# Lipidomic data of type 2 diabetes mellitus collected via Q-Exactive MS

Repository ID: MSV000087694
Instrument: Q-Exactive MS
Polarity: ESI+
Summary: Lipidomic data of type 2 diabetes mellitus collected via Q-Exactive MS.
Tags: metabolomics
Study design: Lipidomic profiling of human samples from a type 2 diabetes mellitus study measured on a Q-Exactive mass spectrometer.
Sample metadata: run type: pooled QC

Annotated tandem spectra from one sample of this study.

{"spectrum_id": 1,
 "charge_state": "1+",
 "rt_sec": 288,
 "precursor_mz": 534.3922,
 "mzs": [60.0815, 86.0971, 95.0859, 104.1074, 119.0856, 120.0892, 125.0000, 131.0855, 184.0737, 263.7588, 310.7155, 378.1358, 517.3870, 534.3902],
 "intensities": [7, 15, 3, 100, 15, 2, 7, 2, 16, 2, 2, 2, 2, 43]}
Composition C28H57NO6P+; not identified further. Likely class: Glycerophospholipids. Estimated probability 0.99.
Fragment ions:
  60.0815: C3H10N+
  86.0971: C5H12N+
  104.1074: C5H14NO+
  119.0856: C9H11+
  125.0000: C2H6O4P+
  184.0737: C5H15NO4P+
  534.3902: precursor

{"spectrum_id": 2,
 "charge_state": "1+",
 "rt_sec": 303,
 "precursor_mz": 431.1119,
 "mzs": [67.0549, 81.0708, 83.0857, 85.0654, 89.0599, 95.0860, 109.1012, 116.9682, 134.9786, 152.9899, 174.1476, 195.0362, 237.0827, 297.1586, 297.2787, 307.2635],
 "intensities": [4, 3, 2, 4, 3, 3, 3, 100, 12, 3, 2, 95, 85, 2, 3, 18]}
Unassigned.

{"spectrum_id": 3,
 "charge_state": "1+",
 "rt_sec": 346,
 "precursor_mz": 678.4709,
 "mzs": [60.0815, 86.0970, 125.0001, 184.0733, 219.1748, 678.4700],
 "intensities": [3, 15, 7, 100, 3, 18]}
Composition C35H69NO9P+; not identified further. Likely class: Glycerophospholipids. Estimated probability 0.98.
Fragment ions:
  86.0970: C5H12N+
  125.0001: C2H6O4P+
  184.0733: C5H15NO4P+
  678.4700: precursor

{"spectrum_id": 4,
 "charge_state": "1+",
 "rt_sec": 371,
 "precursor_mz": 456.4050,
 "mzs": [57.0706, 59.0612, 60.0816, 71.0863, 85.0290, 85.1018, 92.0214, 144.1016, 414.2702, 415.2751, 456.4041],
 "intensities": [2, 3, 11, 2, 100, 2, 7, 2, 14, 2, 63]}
Composition C27H54NO4+; not identified further. Likely class: Fatty Acyls. Estimated probability 1.00.
Fragment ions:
  60.0816: C3H10N+
  85.0290: C4H5O2+
  456.4041: precursor

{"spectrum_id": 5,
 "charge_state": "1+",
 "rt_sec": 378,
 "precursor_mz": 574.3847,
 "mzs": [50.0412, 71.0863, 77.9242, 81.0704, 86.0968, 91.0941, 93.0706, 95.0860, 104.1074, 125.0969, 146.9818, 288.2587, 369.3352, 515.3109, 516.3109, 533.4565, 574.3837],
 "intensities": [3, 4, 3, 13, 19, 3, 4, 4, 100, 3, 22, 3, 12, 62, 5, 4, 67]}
Ion C28H58NNaO7P+, likely [M+Na]+ of C28H58NO7P; structure open. Likely class: Glycerophospholipids. Estimated probability 0.98.
Fragment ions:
  81.0704: C6H9+
  86.0968: C5H12N+
  95.0860: C7H11+
  104.1074: C5H14NO+
  146.9818: C2H5NaO4P+
  574.3837: precursor

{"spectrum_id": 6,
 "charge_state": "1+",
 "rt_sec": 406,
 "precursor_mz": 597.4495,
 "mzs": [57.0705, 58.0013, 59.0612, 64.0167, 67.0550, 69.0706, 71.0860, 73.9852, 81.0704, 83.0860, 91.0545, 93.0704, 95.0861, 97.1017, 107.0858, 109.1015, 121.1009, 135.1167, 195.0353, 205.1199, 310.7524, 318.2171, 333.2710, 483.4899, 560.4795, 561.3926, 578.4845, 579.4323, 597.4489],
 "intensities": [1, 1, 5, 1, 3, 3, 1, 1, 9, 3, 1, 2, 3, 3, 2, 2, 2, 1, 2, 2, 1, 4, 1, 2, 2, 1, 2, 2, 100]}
Composition C36H62NaO5+; not identified further. Another ion of the same compound would help confirm this. Estimated probability 0.92.
Fragment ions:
  57.0705: C4H9+
  67.0550: C5H7+
  69.0706: C5H9+
  71.0860: C5H11+
  81.0704: C6H9+
  83.0860: C6H11+
  91.0545: C7H7+
  93.0704: C7H9+
  95.0861: C7H11+
  97.1017: C7H13+
  107.0858: C8H11+
  109.1015: C8H13+
  121.1009: C9H13+
  135.1167: C10H15+
  205.1199: C11H18NaO2+
  597.4489: precursor

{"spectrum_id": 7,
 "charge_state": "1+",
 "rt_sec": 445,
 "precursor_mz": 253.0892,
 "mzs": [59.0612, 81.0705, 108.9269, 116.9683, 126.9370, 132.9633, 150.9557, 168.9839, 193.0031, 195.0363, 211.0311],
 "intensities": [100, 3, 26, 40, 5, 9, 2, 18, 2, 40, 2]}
No confident match or formula.

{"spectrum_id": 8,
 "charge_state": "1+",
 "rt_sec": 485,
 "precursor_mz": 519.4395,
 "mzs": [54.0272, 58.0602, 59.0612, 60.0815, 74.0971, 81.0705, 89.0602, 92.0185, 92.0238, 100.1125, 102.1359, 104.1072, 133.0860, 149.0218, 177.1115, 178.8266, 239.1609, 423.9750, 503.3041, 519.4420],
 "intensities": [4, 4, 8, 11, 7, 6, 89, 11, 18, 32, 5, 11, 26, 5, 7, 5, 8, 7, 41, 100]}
Ion C31H60NaO4+, likely [M+Na]+ of C31H60O4; structure open. Likely class: Fatty Acyls. Another ion of the same compound would help confirm this. Estimated probability 0.91.
Fragment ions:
  81.0705: C6H9+
  519.4420: precursor
